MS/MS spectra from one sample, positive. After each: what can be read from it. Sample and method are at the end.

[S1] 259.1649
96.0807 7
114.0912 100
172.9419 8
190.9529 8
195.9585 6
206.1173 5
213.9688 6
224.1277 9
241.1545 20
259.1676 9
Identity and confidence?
C12H23N2O4+; most likely C12H22N2O4 as [M+H]+. No structure assigned. RT 71 s.
Candidates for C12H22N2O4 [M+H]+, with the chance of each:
NC(=O)CCCCCNC(=O)CCCCC(=O)O (in silico) 0.15
something else 0.85
Assigned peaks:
96.0807 C6H10N+
114.0912 C6H12NO+
206.1173 C12H16NO2+ loss of 2 H2O + NH3
224.1277 C12H18NO3+ loss of H2O + NH3
241.1545 C12H21N2O3+ loss of H2O
259.1676 C12H23N2O4+ (precursor)

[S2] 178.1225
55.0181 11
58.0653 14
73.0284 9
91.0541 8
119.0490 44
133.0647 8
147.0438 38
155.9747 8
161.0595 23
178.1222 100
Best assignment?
Ion formula C11H16NO+; adduct and structure open. RT 76 s.
Candidates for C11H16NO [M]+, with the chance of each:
trimethyl(phenacyl)azanium, C[N+](C)(C)CC(=O)c1ccccc1 0.33
something else 0.67
Assigned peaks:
55.0181 C3H3O+
58.0653 C3H8N+
91.0541 C7H7+ loss of C4H9NO
119.0490 C8H7O+ loss of C3H9N
133.0647 C9H9O+ loss of C2H7N
178.1222 C11H16NO+ (precursor)

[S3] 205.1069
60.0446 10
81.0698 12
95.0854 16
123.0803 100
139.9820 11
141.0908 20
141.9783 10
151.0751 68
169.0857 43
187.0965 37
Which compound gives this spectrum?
C9H17O5+; most likely C9H16O5 as [M+H]+. No structure assigned. RT 77 s.
Assigned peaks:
81.0698 C6H9+
95.0854 C7H11+
123.0803 C8H11O+ loss of CH6O4
141.0908 C8H13O2+ loss of CH2O2 + H2O
151.0751 C9H11O2+ loss of 3 H2O
169.0857 C9H13O3+ loss of 2 H2O
187.0965 C9H15O4+ loss of H2O

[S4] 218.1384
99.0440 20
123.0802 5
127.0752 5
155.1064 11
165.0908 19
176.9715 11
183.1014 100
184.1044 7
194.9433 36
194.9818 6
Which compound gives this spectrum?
C10H20NO4+; most likely C10H16O4 as [M+NH4]+. No structure assigned. RT 78 s.
Assigned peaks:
99.0440 C5H7O2+
123.0802 C8H11O+ loss of C2H9NO3
127.0752 C7H11O2+ loss of C3H9NO2
155.1064 C9H15O2+ loss of CH5NO2
165.0908 C10H13O2+ loss of 2 H2O + NH3
183.1014 C10H15O3+ loss of H2O + NH3

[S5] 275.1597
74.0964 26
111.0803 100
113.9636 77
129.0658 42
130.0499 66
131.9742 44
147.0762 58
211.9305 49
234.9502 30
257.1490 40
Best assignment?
C12H23N2O5+; most likely C12H22N2O5 as [M+H]+. No structure assigned. RT 79 s.
Candidates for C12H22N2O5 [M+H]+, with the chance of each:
N(2)-(3-hydroxy-3-methylhexanoyl)-glutamine, CCCC(C)(O)CC(=O)NC(CCC(N)=O)C(=O)O 0.10
5-amino-2-(3-hydroxyheptanoylamino)-5-oxopentanoic acid, CCCCC(O)CC(=O)NC(CCC(N)=O)C(=O)O (in silico) 0.03
something else 0.87
Assigned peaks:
74.0964 C4H12N+
111.0803 C7H11O+
129.0658 C5H9N2O2+
130.0499 C5H8NO3+
147.0762 C5H11N2O3+
257.1490 C12H21N2O4+ loss of H2O

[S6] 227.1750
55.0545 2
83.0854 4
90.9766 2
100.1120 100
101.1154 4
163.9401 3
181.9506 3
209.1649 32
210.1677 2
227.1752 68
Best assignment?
Ion formula C12H23N2O2+; adduct and structure open. RT 80 s.
Assigned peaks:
100.1120 C6H14N+
209.1649 C12H21N2O+ loss of H2O
227.1752 C12H23N2O2+ (precursor)

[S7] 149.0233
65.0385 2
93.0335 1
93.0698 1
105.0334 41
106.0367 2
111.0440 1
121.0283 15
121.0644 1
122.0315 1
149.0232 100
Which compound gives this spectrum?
Ion formula C8H5O3+; adduct and structure open. RT 85 s.
Assigned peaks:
105.0334 C7H5O+ loss of CO2
121.0283 C7H5O2+ loss of CO
149.0232 C8H5O3+ (precursor)

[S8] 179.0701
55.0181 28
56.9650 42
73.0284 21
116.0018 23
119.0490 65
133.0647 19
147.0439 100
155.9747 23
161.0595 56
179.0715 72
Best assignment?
C10H11O3+; most likely C10H10O3 as [M+H]+. No structure assigned. RT 95 s.
Candidates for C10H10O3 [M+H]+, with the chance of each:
Coniferyl aldehyde, COc1cc(C=CC=O)ccc1O 0.16
3-(3-hydroxy-4-methoxyphenyl)prop-2-enal, COc1ccc(C=CC=O)cc1O 0.05
Methyl 4-hydroxycinnamate, COC(=O)C=Cc1ccc(O)cc1 0.05
something else 0.74
Assigned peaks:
55.0181 C3H3O+
73.0284 C3H5O2+
119.0490 C8H7O+ loss of C2H4O2
133.0647 C9H9O+ loss of CH2O2
147.0439 C9H7O2+ loss of CH4O
161.0595 C10H9O2+ loss of H2O
179.0715 C10H11O3+ (precursor)

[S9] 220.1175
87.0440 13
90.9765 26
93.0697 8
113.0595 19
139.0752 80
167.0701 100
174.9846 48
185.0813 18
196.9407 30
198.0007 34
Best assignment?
C9H18NO5+; most likely C9H14O5 as [M+NH4]+. No structure assigned. RT 95 s.
Assigned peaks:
87.0440 C4H7O2+
93.0697 C7H9+
113.0595 C6H9O2+
139.0752 C8H11O2+ loss of CH7NO3
167.0701 C9H11O3+ loss of 2 H2O + NH3
185.0813 C9H13O4+ loss of H2O + NH3

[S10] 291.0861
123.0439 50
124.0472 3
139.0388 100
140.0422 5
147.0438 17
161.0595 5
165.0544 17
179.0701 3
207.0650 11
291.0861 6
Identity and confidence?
[M+H]+, C15H14O6, Oc1cc(O)c2c(c1)OC(c1ccc(O)c(O)c1)C(O)C2, epicatechin [level 2] Ambiguous: 3`,4,4`,5,7-Pentahydroxyflavan (Oc1cc(O)c2c(c1)OC(c1ccc(O)c(O)c1)CC2O) fits too. RT 95 s.
Assigned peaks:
123.0439 C7H7O2+
139.0388 C7H7O3+
147.0438 C9H7O2+
161.0595 C10H9O2+
165.0544 C9H9O3+
179.0701 C10H11O3+
207.0650 C11H11O4+ loss of C4H4O2
291.0861 C15H15O6+ (precursor)

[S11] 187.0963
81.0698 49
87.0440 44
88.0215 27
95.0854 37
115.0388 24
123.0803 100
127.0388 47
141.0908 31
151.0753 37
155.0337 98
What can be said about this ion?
C9H15O4+; most likely C9H14O4 as [M+H]+. No structure assigned. RT 96 s.
Assigned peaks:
81.0698 C6H9+
87.0440 C4H7O2+
95.0854 C7H11+ loss of C2H4O4
115.0388 C5H7O3+ loss of C4H8O
123.0803 C8H11O+ loss of CH2O2 + H2O
127.0388 C6H7O3+ loss of C3H8O
141.0908 C8H13O2+ loss of CH2O2
151.0753 C9H11O2+ loss of 2 H2O

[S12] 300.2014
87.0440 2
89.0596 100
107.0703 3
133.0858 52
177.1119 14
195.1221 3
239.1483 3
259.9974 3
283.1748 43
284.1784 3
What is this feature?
[M+NH4]+ of C12H26O7: Hexaethylene glycol, OCCOCCOCCOCCOCCOCCO. Class: Organooxygen compounds. RT 100 s.
Candidates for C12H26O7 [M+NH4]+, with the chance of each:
Hexaethylene glycol, OCCOCCOCCOCCOCCOCCO 0.93
something else 0.07
Assigned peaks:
89.0596 C4H9O2+ from *CCOCCO
133.0858 C6H13O3+ from *CCOCCOCCO
283.1748 C12H27O7+ loss of NH3

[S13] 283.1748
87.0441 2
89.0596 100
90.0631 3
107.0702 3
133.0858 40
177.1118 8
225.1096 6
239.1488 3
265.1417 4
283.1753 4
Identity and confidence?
[M+H]+ of Hexaethylene glycol (C12H26O7); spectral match. OCCOCCOCCOCCOCCOCCO Possibly an in-source product of S12. RT 101 s.
Assigned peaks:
87.0441 C4H7O2+
89.0596 C4H9O2+ from *CCOCCO
133.0858 C6H13O3+ from *CCOCCOCCO
177.1118 C8H17O4+ from *CCOCCOCCOCCO
239.1488 C10H23O6+ loss of C2H4O
283.1753 C12H27O7+ (precursor)

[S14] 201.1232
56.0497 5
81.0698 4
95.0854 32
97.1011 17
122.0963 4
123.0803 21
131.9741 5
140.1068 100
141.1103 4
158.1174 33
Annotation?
Ion formula C9H17N2O3+; adduct and structure open. RT 101 s.
Assigned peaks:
56.0497 C3H6N+
81.0698 C6H9+
95.0854 C7H11+
97.1011 C7H13+
123.0803 C8H11O+ loss of CH6N2O2
140.1068 C8H14NO+ loss of CH3NO2
158.1174 C8H16NO2+ loss of HNCO

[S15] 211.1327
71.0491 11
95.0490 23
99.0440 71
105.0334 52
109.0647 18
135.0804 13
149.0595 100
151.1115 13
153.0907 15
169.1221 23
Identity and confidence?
Ion formula C12H19O3+; adduct and structure open. RT 116 s.
Assigned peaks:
71.0491 C4H7O+
95.0490 C6H7O+
99.0440 C5H7O2+
105.0334 C7H5O+
109.0647 C7H9O+
135.0804 C9H11O+ loss of C3H8O2
149.0595 C9H9O2+ loss of C3H10O
151.1115 C10H15O+ loss of C2H4O2
153.0907 C9H13O2+ loss of C3H6O
169.1221 C10H17O2+ loss of C2H2O

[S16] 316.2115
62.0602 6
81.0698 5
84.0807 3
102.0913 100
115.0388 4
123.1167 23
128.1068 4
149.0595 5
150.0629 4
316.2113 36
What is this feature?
C16H30NO5+; most likely C16H29NO5 as [M+H]+. No structure assigned. RT 120 s.
Candidates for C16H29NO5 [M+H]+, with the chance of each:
COC(=O)CCC(=O)OCCN1C(C)(C)CC(O)CC1(C)C 0.11
CC1(C)CC(OC(=O)CCCC(=O)O)CC(C)(C)N1CCO (in silico) 0.03
COC(=O)CCC(=O)OC1CC(C)(C)N(CCO)C(C)(C)C1 (in silico) 0.03
something else 0.83
Assigned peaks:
62.0602 C2H8NO+
81.0698 C6H9+
102.0913 C5H12NO+
115.0388 C5H7O3+
123.1167 C9H15+
149.0595 C9H9O2+
316.2113 C16H30NO5+ (precursor)

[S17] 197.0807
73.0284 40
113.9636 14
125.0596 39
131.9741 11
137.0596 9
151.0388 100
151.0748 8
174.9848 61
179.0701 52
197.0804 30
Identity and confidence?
C10H13O4+; most likely C10H12O4 as [M+H]+. No structure assigned. Class: Organooxygen compounds. RT 123 s.
Candidates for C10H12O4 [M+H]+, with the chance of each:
beta-Hydroxypropiovanillone, COc1cc(C(=O)CCO)ccc1O 0.20
something else 0.80
Assigned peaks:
73.0284 C3H5O2+
125.0596 C7H9O2+ loss of C3H4O2
137.0596 C8H9O2+ loss of C2H4O2
151.0388 C8H7O3+ loss of C2H6O
151.0748 C9H11O2+ loss of CH2O2
179.0701 C10H11O3+ loss of H2O
197.0804 C10H13O4+ (precursor)

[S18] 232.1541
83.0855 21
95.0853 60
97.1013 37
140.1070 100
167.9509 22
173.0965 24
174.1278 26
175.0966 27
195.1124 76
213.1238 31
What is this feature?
Ion formula C11H22NO4+; adduct and structure open. RT 125 s.
Assigned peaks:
83.0855 C6H11+
95.0853 C7H11+
97.1013 C7H13+
140.1070 C8H14NO+ loss of C3H8O3
175.0966 C8H15O4+ loss of C3H7N

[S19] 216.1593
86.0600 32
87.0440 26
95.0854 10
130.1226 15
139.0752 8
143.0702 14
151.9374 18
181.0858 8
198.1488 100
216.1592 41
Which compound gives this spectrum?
C11H22NO3+; most likely C11H21NO3 as [M+H]+. No structure assigned. RT 131 s.
Assigned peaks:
86.0600 C4H8NO+
87.0440 C4H7O2+
95.0854 C7H11+
130.1226 C7H16NO+ loss of C4H6O2
139.0752 C8H11O2+ loss of C3H11NO
143.0702 C7H11O3+ loss of C4H11N
198.1488 C11H20NO2+ loss of H2O
216.1592 C11H22NO3+ (precursor)

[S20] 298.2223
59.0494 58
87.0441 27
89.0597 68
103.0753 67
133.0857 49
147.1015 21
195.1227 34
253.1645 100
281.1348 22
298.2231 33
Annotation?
C13H32NO6+; most likely C13H28O6 as [M+NH4]+. No structure assigned. RT 132 s.
Assigned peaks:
59.0494 C3H7O+
87.0441 C4H7O2+
89.0597 C4H9O2+
103.0753 C5H11O2+
133.0857 C6H13O3+
147.1015 C7H15O3+
195.1227 C8H19O5+
253.1645 C11H25O6+ loss of C2H7N
298.2231 C13H32NO6+ (precursor)

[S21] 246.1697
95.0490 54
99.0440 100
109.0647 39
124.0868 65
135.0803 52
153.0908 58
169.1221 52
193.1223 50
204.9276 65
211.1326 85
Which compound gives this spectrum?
Ion formula C12H24NO4+; adduct and structure open. RT 135 s.
Assigned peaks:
95.0490 C6H7O+
99.0440 C5H7O2+
109.0647 C7H9O+
135.0803 C9H11O+
153.0908 C9H13O2+ loss of C3H11NO2
169.1221 C10H17O2+ loss of C2H7NO2
193.1223 C12H17O2+ loss of 2 H2O + NH3
211.1326 C12H19O3+ loss of H2O + NH3

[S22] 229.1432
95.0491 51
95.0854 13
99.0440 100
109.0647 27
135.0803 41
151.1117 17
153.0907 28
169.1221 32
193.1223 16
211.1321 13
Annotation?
C12H21O4+; most likely C12H20O4 as [M+H]+. No structure assigned. RT 135 s.
Assigned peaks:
95.0491 C6H7O+
95.0854 C7H11+
99.0440 C5H7O2+
109.0647 C7H9O+
135.0803 C9H11O+ loss of C3H10O3
151.1117 C10H15O+ loss of C2H6O3
153.0907 C9H13O2+ loss of C3H8O2
169.1221 C10H17O2+ loss of C2H4O2
193.1223 C12H17O2+ loss of 2 H2O
211.1321 C12H19O3+ loss of H2O

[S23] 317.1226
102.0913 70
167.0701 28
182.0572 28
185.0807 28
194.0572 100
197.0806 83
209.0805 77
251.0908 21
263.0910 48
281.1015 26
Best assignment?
C14H21O8+; most likely C14H20O8 as [M+H]+. No structure assigned. RT 136 s.
Assigned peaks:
167.0701 C9H11O3+
182.0572 C9H10O4+•
185.0807 C9H13O4+
194.0572 C10H10O4+•
197.0806 C10H13O4+
209.0805 C11H13O4+
251.0908 C13H15O5+ loss of CH6O3
263.0910 C14H15O5+ loss of 3 H2O
281.1015 C14H17O6+ loss of 2 H2O

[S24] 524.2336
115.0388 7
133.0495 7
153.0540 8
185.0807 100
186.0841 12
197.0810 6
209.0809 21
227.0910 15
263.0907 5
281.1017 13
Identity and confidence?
C22H38NO13+; most likely C22H34O13 as [M+NH4]+. No structure assigned. RT 138 s.
Assigned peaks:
115.0388 C5H7O3+
133.0495 C5H9O4+
153.0540 C8H9O3+
185.0807 C9H13O4+
197.0810 C10H13O4+
209.0809 C11H13O4+
227.0910 C11H15O5+
263.0907 C14H15O5+
281.1017 C14H17O6+

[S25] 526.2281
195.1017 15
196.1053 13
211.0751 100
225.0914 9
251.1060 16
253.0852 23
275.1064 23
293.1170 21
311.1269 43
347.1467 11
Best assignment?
C25H36NO11+; most likely C25H32O11 as [M+NH4]+. No structure assigned. RT 143 s.
Assigned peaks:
195.1017 C11H15O3+
211.0751 C14H11O2+
225.0914 C15H13O2+
251.1060 C17H15O2+
253.0852 C16H13O3+
275.1064 C19H15O2+

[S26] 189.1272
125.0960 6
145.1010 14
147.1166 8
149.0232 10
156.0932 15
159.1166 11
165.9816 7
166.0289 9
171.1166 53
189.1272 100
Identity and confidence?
Ion formula C13H17O+; adduct and structure open. RT 145 s.
Assigned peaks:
125.0960 C8H13O+ loss of C5H4
145.1010 C11H13+ loss of C2H4O
147.1166 C11H15+ loss of C2H2O
156.0932 C12H12+•
159.1166 C12H15+ loss of CH2O
171.1166 C13H15+ loss of H2O
189.1272 C13H17O+ (precursor)

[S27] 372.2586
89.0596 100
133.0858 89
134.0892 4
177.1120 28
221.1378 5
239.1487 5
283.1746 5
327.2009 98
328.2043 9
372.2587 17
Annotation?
C16H38NO8+; most likely C16H34O8 as [M+NH4]+. No structure assigned. Class: Organooxygen compounds. RT 146 s.
Candidates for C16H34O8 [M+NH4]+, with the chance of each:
CCOCCOCCOCCOCCOCCOCCOCCO 0.20
something else 0.80
Assigned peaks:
89.0596 C4H9O2+
133.0858 C6H13O3+
177.1120 C8H17O4+
239.1487 C10H23O6+
283.1746 C12H27O7+ loss of C4H11NO
327.2009 C14H31O8+ loss of C2H7N
372.2587 C16H38NO8+ (precursor)

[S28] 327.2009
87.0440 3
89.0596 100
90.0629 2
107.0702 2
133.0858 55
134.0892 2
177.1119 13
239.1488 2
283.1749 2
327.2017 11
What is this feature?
Ion formula C14H31O8+; adduct and structure open. RT 146 s.
Assigned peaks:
89.0596 C4H9O2+
133.0858 C6H13O3+
177.1119 C8H17O4+
327.2017 C14H31O8+ (precursor)

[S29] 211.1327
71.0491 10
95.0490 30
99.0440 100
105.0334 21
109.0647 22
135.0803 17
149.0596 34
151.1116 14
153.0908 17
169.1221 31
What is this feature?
Ion formula C12H19O3+; adduct and structure open. RT 147 s.
Assigned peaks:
71.0491 C4H7O+
95.0490 C6H7O+
99.0440 C5H7O2+
105.0334 C7H5O+
109.0647 C7H9O+
135.0803 C9H11O+ loss of C3H8O2
149.0596 C9H9O2+ loss of C3H10O
151.1116 C10H15O+ loss of C2H4O2
153.0908 C9H13O2+ loss of C3H6O
169.1221 C10H17O2+ loss of C2H2O

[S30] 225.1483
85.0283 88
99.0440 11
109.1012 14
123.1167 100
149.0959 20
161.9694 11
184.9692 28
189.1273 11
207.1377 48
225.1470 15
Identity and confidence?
Ion formula C13H21O3+; adduct and structure open. RT 147 s.
Assigned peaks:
85.0283 C4H5O2+
99.0440 C5H7O2+
109.1012 C8H13+
123.1167 C9H15+
149.0959 C10H13O+ loss of C3H8O2
189.1273 C13H17O+ loss of 2 H2O
207.1377 C13H19O2+ loss of H2O
225.1470 C13H21O3+ (precursor)

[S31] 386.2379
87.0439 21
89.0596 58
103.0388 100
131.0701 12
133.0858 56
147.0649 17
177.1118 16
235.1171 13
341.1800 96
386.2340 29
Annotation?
C16H36NO9+; most likely C16H32O9 as [M+NH4]+. No structure assigned. RT 148 s.
Candidates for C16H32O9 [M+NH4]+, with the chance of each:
CCOC(=O)COCCOCCOCCOCCOCCOCCO 0.14
something else 0.86
Assigned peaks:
87.0439 C4H7O2+
89.0596 C4H9O2+
103.0388 C4H7O3+
131.0701 C6H11O3+
133.0858 C6H13O3+
147.0649 C6H11O4+
177.1118 C8H17O4+
341.1800 C14H29O9+ loss of C2H7N
386.2340 C16H36NO9+ (precursor)

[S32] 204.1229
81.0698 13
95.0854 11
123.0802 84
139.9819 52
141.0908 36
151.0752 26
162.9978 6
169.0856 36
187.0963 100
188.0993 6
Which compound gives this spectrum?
C9H18NO4+; most likely C9H14O4 as [M+NH4]+. No structure assigned. RT 148 s.
Assigned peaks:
81.0698 C6H9+
95.0854 C7H11+
123.0802 C8H11O+ loss of CH7NO3
141.0908 C8H13O2+ loss of CH5NO2
151.0752 C9H11O2+ loss of 2 H2O + NH3
169.0856 C9H13O3+ loss of H2O + NH3
187.0963 C9H15O4+ loss of NH3

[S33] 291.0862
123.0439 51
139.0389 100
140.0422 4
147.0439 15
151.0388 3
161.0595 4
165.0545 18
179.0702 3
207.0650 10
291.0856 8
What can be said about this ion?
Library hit: epicatechin; C15H14O6; [M+H]+; Oc1cc(O)c2c(c1)OC(c1ccc(O)c(O)c1)C(O)C2. The spectrum does not separate it from 3`,4,4`,5,7-Pentahydroxyflavan (Oc1cc(O)c2c(c1)OC(c1ccc(O)c(O)c1)CC2O). RT 152 s.
Assigned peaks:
123.0439 C7H7O2+
139.0389 C7H7O3+
147.0439 C9H7O2+
151.0388 C8H7O3+
161.0595 C10H9O2+
165.0545 C9H9O3+
179.0702 C10H11O3+
207.0650 C11H11O4+ loss of C4H4O2
291.0856 C15H15O6+ (precursor)

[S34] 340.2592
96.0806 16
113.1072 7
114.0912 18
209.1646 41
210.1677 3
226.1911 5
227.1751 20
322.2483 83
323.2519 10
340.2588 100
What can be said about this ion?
Ion formula C18H34N3O3+; adduct and structure open. Class: Lactams. RT 157 s.
Assigned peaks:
96.0806 C6H10N+
113.1072 C6H13N2+
114.0912 C6H12NO+
209.1646 C12H21N2O+
226.1911 C12H24N3O+
227.1751 C12H23N2O2+
322.2483 C18H32N3O2+ loss of H2O
340.2588 C18H34N3O3+ (precursor)

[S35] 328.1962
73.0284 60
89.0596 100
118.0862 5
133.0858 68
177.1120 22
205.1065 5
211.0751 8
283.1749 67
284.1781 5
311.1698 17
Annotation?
Ion formula C13H30NO8+; adduct and structure open. RT 159 s.
Assigned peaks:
73.0284 C3H5O2+
89.0596 C4H9O2+
133.0858 C6H13O3+
177.1120 C8H17O4+
283.1749 C12H27O7+ loss of CH3NO
311.1698 C13H27O8+ loss of NH3

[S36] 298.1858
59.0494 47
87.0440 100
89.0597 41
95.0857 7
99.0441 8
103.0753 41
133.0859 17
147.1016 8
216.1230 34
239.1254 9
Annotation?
Ion formula probably C12H28NO7+. RT 159 s.
Assigned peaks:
59.0494 C3H7O+
87.0440 C4H7O2+
89.0597 C4H9O2+
95.0857 C7H11+
99.0441 C5H7O2+
103.0753 C5H11O2+
133.0859 C6H13O3+
147.1016 C7H15O3+
216.1230 C10H18NO4+ loss of C2H10O3

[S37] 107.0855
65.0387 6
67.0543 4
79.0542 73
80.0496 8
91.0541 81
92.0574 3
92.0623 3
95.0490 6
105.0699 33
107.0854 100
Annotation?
Ion formula C8H11+; adduct and structure open. Possibly formed in the source. RT 160 s.
Assigned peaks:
65.0387 C5H5+ loss of C3H6
67.0543 C5H7+ loss of C3H4
79.0542 C6H7+ loss of C2H4
91.0541 C7H7+ loss of CH4
107.0854 C8H11+ (precursor)

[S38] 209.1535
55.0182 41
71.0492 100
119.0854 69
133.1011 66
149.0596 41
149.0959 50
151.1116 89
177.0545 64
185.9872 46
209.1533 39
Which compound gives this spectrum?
Ion formula C13H21O2+; adduct and structure open. RT 160 s.
Assigned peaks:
55.0182 C3H3O+
71.0492 C4H7O+
119.0854 C9H11+ loss of C4H10O2
133.1011 C10H13+ loss of C3H8O2
149.0959 C10H13O+ loss of C3H8O
151.1116 C10H15O+ loss of C3H6O
209.1533 C13H21O2+ (precursor)

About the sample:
MS platform: Q Exactive
Study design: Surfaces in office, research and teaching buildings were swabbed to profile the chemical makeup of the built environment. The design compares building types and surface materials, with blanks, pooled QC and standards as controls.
This injection: method: C18 positive ESI Q Exactive Plus; run type: pooled QC
Dataset: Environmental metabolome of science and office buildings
